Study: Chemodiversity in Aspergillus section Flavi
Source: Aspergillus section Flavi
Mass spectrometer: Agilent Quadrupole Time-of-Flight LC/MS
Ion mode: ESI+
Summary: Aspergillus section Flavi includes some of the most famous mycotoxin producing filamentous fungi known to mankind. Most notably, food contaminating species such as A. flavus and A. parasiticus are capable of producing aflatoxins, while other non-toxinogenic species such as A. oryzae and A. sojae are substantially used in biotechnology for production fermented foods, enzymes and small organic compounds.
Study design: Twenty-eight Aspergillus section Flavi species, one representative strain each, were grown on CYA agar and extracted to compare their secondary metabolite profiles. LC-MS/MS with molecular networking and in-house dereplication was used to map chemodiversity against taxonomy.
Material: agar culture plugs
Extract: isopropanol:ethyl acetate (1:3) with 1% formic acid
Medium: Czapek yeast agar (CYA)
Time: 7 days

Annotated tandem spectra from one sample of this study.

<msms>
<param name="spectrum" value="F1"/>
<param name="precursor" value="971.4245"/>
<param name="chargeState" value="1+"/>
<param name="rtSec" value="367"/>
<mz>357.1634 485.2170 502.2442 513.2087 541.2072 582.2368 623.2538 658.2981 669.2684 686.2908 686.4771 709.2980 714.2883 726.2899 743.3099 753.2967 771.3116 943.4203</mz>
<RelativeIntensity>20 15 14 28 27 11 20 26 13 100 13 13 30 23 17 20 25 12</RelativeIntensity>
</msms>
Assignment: Unassigned.

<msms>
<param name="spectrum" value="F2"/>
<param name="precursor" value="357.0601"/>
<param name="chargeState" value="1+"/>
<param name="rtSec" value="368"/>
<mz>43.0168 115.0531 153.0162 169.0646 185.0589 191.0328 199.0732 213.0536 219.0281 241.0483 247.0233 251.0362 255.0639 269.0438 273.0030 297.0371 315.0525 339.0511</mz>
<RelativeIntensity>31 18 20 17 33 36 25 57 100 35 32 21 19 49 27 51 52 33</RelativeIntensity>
<label>"C2H3O+" "C9H7+" "" "C12H9O+" "C12H9O2+" "C10H7O4+" "" "C13H9O3+" "C11H7O5+" "C14H9O4+" "C12H7O6+" "" "C15H11O4+" "C15H9O5+" "" "" "" ""</label>
</msms>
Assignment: Ion C18H13O8+, likely [M+H]+ of C18H12O8; structure open.

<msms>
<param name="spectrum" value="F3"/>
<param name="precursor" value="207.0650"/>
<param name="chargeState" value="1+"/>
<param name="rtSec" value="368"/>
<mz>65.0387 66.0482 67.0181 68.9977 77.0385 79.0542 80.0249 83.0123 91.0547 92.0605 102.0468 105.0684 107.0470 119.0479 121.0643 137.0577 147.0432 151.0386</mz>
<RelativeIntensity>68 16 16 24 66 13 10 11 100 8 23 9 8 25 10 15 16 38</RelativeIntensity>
<label>"C5H5+" "" "C4H3O+" "C3HO2+" "C6H5+" "C6H7+" "" "C4H3O2+" "C7H7+" "" "C8H6+•" "" "" "" "C8H9O+" "" "C9H7O2+" "C8H7O3+"</label>
</msms>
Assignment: Composition C11H11O4+; not identified further.

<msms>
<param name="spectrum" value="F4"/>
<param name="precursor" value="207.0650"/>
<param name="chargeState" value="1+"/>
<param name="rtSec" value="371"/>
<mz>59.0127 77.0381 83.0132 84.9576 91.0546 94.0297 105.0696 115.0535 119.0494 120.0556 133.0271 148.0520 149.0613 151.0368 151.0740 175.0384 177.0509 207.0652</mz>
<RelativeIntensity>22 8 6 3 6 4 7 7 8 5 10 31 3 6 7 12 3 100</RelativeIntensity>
<label>"C2H3O2+" "C6H5+" "C4H3O2+" "" "C7H7+" "" "C8H9+" "C9H7+" "C8H7O+" "" "" "C9H8O2+•" "" "" "" "C10H7O3+" "" "C11H11O4+ precursor"</label>
</msms>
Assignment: Composition C11H11O4+; not identified further.

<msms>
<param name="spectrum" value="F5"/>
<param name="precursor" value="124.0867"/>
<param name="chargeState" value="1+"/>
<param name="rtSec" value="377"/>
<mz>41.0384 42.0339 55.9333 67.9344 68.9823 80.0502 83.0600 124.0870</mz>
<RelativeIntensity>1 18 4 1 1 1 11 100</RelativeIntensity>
<label>"C3H5+" "C2H4N+" "" "" "" "C5H6N+" "C4H7N2+" "C6H10N3+ precursor"</label>
</msms>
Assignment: Composition C6H10N3+; not identified further.

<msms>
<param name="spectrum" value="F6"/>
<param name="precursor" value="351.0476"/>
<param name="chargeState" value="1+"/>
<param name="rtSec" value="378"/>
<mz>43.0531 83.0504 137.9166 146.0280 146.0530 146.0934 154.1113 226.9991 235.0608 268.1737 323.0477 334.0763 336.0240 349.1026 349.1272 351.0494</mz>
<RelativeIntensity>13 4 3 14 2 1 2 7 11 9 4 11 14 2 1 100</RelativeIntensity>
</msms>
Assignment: No annotation.

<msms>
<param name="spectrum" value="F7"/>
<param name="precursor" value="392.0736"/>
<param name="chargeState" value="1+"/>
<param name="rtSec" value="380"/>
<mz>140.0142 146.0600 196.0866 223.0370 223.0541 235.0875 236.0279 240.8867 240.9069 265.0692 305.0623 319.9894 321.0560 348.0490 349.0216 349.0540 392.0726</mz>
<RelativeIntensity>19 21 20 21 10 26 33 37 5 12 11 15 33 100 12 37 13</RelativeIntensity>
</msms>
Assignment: Not annotated.

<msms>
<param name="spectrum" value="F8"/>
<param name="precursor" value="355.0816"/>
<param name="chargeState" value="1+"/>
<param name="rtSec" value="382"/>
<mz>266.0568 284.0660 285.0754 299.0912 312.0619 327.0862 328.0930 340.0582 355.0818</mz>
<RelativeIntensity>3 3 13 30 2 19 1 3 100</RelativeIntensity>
<label>"" "" "C16H13O5+" "C17H15O5+" "" "C18H15O6+" "" "" "C19H15O7+ precursor"</label>
</msms>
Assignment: Ion C19H15O7+, likely [M+H]+ of C19H14O7; structure open.
Chance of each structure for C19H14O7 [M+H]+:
  COc1cccc2oc3c4c(cc(OC)c3c(=O)c12)OC1OC2OC2C41 (0.18)
  COc1cccc2oc3c4c(cc(OC)c3c(=O)c12)OC1OC=CC41O (0.17)
  COc1ccc(O)c2c(=O)c3c(OC)c4c(cc3oc12)C1C=COC1O4 (0.06)
  none of these (0.59)

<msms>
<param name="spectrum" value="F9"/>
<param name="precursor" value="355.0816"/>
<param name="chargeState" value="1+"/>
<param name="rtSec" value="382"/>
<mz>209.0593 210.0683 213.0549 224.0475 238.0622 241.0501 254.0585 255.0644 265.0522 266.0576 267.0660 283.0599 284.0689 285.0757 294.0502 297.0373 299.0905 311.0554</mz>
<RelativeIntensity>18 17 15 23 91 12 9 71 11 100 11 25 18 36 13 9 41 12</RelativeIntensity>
<label>"C14H9O2+" "" "C13H9O3+" "" "C15H10O3+•" "C14H9O4+" "" "C15H11O4+" "" "C16H10O4+•" "" "C16H11O5+" "" "C16H13O5+" "" "" "C17H15O5+" "C17H11O6+"</label>
</msms>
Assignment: Ion C19H15O7+, likely [M+H]+ of C19H14O7; structure open.

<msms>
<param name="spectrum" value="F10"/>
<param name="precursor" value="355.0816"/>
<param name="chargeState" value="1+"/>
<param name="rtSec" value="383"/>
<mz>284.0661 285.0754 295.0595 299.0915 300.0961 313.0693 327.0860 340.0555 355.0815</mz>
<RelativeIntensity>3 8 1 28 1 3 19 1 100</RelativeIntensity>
<label>"" "C16H13O5+" "C17H11O5+" "C17H15O5+" "" "C17H13O6+" "C18H15O6+" "" "C19H15O7+ precursor"</label>
</msms>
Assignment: Ion C19H15O7+, likely [M+H]+ of C19H14O7; structure open.
Chance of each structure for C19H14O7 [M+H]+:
  COc1cccc2oc3c4c(cc(OC)c3c(=O)c12)OC1OC2OC2C41 (0.18)
  COc1cccc2oc3c4c(cc(OC)c3c(=O)c12)OC1OC=CC41O (0.17)
  COc1ccc(O)c2c(=O)c3c(OC)c4c(cc3oc12)C1C=COC1O4 (0.06)
  none of these (0.59)

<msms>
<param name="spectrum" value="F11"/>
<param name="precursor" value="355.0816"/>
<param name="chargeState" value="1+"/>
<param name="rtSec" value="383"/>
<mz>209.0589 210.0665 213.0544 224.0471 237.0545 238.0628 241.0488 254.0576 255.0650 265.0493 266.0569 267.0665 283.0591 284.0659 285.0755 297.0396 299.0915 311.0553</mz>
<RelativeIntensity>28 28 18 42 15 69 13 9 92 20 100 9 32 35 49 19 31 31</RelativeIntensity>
<label>"C14H9O2+" "C14H10O2+•" "C13H9O3+" "C14H8O3+•" "C15H9O3+" "C15H10O3+•" "C14H9O4+" "" "C15H11O4+" "C16H9O4+" "C16H10O4+•" "" "C16H11O5+" "" "C16H13O5+" "C16H9O6+" "C17H15O5+" "C17H11O6+"</label>
</msms>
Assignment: Ion C19H15O7+, likely [M+H]+ of C19H14O7; structure open.

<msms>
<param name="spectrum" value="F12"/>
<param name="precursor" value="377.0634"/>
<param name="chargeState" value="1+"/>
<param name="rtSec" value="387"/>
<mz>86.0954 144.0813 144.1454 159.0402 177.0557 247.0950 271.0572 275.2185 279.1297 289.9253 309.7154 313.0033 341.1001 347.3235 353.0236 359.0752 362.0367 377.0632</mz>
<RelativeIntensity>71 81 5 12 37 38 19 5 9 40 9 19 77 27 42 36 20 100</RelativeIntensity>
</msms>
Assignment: Unknown.

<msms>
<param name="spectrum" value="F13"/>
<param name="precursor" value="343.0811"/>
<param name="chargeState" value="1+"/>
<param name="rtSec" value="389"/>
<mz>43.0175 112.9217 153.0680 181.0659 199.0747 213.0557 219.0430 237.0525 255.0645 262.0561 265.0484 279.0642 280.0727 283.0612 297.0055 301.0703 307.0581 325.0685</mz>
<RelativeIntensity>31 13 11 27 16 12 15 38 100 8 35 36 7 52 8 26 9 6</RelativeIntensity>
<label>"C2H3O+" "" "" "" "C13H11O2+" "" "" "" "C15H11O4+" "" "C16H9O4+" "C17H11O4+" "" "" "" "C16H13O6+" "" ""</label>
</msms>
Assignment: Composition C18H15O7+; not identified further.

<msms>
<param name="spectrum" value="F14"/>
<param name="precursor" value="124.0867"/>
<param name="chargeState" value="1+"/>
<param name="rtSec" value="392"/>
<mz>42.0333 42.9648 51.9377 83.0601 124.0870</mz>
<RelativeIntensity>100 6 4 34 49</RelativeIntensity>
<label>"C2H4N+" "" "" "C4H7N2+" "C6H10N3+ precursor"</label>
</msms>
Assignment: Composition C6H10N3+; not identified further.

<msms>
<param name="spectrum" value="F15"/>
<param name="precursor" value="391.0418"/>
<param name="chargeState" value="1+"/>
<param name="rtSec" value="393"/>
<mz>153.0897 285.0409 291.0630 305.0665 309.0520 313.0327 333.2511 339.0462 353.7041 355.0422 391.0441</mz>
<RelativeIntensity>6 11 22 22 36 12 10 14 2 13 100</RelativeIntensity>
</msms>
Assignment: Unassigned.

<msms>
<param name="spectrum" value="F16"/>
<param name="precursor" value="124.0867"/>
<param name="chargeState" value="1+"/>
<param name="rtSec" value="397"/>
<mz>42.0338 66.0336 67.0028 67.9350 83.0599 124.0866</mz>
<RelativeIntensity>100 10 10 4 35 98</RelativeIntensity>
<label>"C2H4N+" "C4H4N+" "" "" "C4H7N2+" "C6H10N3+ precursor"</label>
</msms>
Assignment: Composition C6H10N3+; not identified further.

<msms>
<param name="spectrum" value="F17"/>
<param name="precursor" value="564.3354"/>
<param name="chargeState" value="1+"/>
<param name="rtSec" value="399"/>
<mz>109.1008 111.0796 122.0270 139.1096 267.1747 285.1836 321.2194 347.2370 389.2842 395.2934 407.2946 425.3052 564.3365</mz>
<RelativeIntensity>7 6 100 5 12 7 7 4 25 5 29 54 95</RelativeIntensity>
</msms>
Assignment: Unknown.

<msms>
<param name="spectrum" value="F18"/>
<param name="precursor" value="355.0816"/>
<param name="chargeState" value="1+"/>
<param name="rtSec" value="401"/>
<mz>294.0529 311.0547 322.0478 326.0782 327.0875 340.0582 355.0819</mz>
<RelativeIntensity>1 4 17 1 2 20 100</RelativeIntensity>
<label>"" "C17H11O6+" "C18H10O6+•" "" "" "C18H12O7+•" "C19H15O7+ precursor"</label>
</msms>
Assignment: Ion C19H15O7+, likely [M+H]+ of C19H14O7; structure open.
Chance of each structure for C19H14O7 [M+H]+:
  COc1c2c(c3oc4cccc(O)c4c(=O)c3c1OC)C1C=COC1O2 (0.16)
  COc1ccc(O)c2c(=O)c3c(OC)c4c(cc3oc12)C1C=COC1O4 (0.07)
  COc1cccc2oc3c4c(c(O)c(OC)c3c(=O)c12)OC1OC=CC41 (in silico) (0.06)
  COc1c(O)ccc2oc3c4c(cc(OC)c3c(=O)c12)OC1OC=CC41 (in silico) (0.04)
  none of these (0.67)

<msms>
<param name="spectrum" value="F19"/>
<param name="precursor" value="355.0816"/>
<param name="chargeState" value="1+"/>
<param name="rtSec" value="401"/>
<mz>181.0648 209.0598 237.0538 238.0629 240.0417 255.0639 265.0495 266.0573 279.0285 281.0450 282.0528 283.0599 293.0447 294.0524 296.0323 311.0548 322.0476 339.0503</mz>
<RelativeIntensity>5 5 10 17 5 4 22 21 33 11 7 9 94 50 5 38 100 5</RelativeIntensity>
<label>"C13H9O+" "C14H9O2+" "C15H9O3+" "C15H10O3+•" "" "C15H11O4+" "C16H9O4+" "C16H10O4+•" "" "C16H9O5+" "" "C16H11O5+" "C17H9O5+" "C17H10O5+•" "" "C17H11O6+" "C18H10O6+•" "C18H11O7+"</label>
</msms>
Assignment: Ion C19H15O7+, likely [M+H]+ of C19H14O7; structure open.

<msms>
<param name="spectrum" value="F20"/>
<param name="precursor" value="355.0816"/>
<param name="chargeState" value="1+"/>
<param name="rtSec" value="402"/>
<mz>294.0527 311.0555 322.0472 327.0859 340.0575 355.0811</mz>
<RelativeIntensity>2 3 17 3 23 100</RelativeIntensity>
<label>"" "C17H11O6+" "C18H10O6+•" "C18H15O6+" "C18H12O7+•" "C19H15O7+ precursor"</label>
</msms>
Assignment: Ion C19H15O7+, likely [M+H]+ of C19H14O7; structure open.
Chance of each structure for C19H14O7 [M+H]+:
  COc1c2c(c3oc4cccc(O)c4c(=O)c3c1OC)C1C=COC1O2 (0.16)
  COc1ccc(O)c2c(=O)c3c(OC)c4c(cc3oc12)C1C=COC1O4 (0.07)
  COc1cccc2oc3c4c(c(O)c(OC)c3c(=O)c12)OC1OC=CC41 (in silico) (0.06)
  COc1c(O)ccc2oc3c4c(cc(OC)c3c(=O)c12)OC1OC=CC41 (in silico) (0.04)
  none of these (0.67)
